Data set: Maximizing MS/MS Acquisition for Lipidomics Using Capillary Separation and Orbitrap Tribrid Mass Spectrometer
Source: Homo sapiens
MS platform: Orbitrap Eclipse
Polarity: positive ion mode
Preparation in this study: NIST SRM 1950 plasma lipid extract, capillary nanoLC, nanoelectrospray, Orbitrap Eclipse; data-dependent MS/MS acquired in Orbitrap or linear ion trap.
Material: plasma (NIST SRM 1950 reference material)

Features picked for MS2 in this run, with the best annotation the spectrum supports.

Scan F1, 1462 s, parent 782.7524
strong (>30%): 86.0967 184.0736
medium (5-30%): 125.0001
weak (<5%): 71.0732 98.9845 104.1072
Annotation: Unknown.

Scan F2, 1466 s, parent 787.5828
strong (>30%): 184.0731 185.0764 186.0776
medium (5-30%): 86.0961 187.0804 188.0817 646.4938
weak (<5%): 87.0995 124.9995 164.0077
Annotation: Not annotated.

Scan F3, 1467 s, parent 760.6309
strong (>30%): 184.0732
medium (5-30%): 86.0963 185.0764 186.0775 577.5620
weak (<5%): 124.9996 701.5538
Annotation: Not annotated.

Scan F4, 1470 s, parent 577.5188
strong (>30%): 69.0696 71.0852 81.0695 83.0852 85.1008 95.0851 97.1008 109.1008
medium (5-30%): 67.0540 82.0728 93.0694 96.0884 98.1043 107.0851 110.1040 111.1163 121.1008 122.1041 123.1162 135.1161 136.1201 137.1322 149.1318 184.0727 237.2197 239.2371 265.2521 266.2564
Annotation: Likely formula C37H70O5 ([M+H-H2O]+, ion C37H69O4+). Class: Glycerolipids.
Assigned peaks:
- 67.0540 C5H7+
- 69.0696 C5H9+
- 71.0852 C5H11+
- 81.0695 C6H9+
- 83.0852 C6H11+
- 85.1008 C6H13+
- 93.0694 C7H9+
- 95.0851 C7H11+
- 97.1008 C7H13+
- 107.0851 C8H11+
- 109.1008 C8H13+
- 111.1163 C8H15+
- 121.1008 C9H13+
- 123.1162 C9H15+
- 135.1161 C10H15+
- 137.1322 C10H17+
- 149.1318 C11H17+
- 184.0727 C9H12O4+•
- 237.2197 C16H29O+
- 239.2371 C16H31O+
- 265.2521 C18H33O+

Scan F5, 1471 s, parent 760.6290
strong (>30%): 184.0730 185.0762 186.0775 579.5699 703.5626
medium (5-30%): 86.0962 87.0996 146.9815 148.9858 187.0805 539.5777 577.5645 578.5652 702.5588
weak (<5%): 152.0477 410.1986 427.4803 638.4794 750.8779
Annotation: Unassigned.
